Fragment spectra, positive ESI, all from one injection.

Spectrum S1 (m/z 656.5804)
95.085 Th / 0.14 [C7H11+]
109.101 Th / 0.13 [C8H13+]
183.174 Th / 0.17 [C12H23O+]
262.253 Th / 0.63 [C18H32N+]
264.268 Th / 1.00 [C18H34N+]
265.271 Th / 0.13
280.263 Th / 0.13 [C18H34NO+]
282.278 Th / 0.22 [C18H36NO+]
439.377 Th / 0.72 [C27H51O4+]
440.381 Th / 0.39
Annotation?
Ion formula C39H78NO6+; adduct and structure open. Likely class: Glycerolipids. Confidence 1.00. RT 3829 s.

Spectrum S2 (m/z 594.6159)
239.236 Th / 0.07 [C16H31O+]
267.267 Th / 0.12 [C18H35O+]
295.299 Th / 0.10 [C20H39O+]
310.308 Th / 0.04
311.313 Th / 0.05
323.330 Th / 0.05 [C22H43O+]
327.336 Th / 0.04
328.338 Th / 0.05
576.606 Th / 0.11 [C39H78NO+ (loss of H2O)]
594.615 Th / 1.00 [C39H80NO2+ (precursor)]
What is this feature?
Tentative composition C39H80NO2+. This ion alone may not settle the call. Confidence 0.64. RT 3839 s.

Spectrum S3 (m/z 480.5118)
354.402 Th / 0.76
461.559 Th / 0.49
462.500 Th / 1.00 [C32H64N+ (loss of H2O)]
463.512 Th / 0.33
What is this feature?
Ion formula C32H66NO+; adduct and structure open. Confidence 0.97. RT 3843 s.

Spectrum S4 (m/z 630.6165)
245.226 Th / 0.03
250.252 Th / 0.11 [C17H32N+]
252.268 Th / 0.04
262.252 Th / 1.00 [C18H32N+]
264.268 Th / 0.34 [C18H34N+]
280.263 Th / 0.24 [C18H34NO+]
282.278 Th / 0.07 [C18H36NO+]
368.388 Th / 0.05 [C24H50NO+]
612.606 Th / 0.04
630.614 Th / 0.06 [C42H80NO2+ (precursor)]
Annotation?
Level 3: Cer 42:2;O2 | C42H81NO3 | [M+H-H2O]+. RT 3862 s.

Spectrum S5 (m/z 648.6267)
95.085 Th / 0.06 [C7H11+]
97.101 Th / 0.08 [C7H13+]
109.101 Th / 0.09 [C8H13+]
111.117 Th / 0.07 [C8H15+]
123.116 Th / 0.07 [C9H15+]
151.148 Th / 0.04
252.268 Th / 0.29 [C17H34N+]
264.268 Th / 1.00 [C18H34N+]
282.278 Th / 0.22 [C18H36NO+]
630.637 Th / 0.05
Annotation?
Fragments are those of a ceramide. Mass fits Cer 18:1;O2/24:1, C42H81NO3, as [M+H]+. RT 3863 s.

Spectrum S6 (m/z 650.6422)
95.085 Th / 0.15 [C7H11+]
109.101 Th / 0.13 [C8H13+]
264.268 Th / 0.30 [C18H34N+]
266.284 Th / 0.50 [C18H36N+]
282.278 Th / 0.28 [C18H36NO+]
284.294 Th / 0.85 [C18H38NO+]
300.289 Th / 0.23 [C18H38NO2+]
368.388 Th / 0.15 [C24H50NO+]
614.621 Th / 0.14 [C42H80NO+ (loss of 2 H2O)]
632.631 Th / 1.00 [C42H82NO2+ (loss of H2O)]
What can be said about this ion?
Level 3: Cer 18:1;O2/24:0 | C42H83NO3 | [M+H]+. Double-bond positions are not determined. RT 3864 s.

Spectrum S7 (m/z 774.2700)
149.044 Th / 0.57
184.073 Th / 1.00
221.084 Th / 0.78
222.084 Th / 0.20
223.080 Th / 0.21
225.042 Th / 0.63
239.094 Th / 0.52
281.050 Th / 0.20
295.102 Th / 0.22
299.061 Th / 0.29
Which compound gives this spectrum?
Unknown. RT 3887 s.

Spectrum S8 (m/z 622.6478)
267.268 Th / 0.18 [C18H35O+]
296.331 Th / 0.02 [C20H42N+]
300.325 Th / 0.02 [C19H42NO+]
310.310 Th / 0.02 [C20H40NO+]
323.330 Th / 0.24 [C22H43O+]
352.393 Th / 0.02 [C24H50N+]
356.388 Th / 0.02 [C23H50NO+]
366.372 Th / 0.02 [C24H48NO+]
604.639 Th / 0.06 [C41H82NO+ (loss of H2O)]
622.648 Th / 1.00 [C41H84NO2+ (precursor)]
Best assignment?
Tentative composition C41H84NO2+. Confidence 0.86. RT 3926 s.

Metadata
Organism: Homo sapiens
Instrument: LTQ Orbitrap Velos
Method: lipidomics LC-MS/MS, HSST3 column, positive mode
Treatment: mock infection (control)
Time: 24 h
Material: primary lung fibroblasts
Dataset: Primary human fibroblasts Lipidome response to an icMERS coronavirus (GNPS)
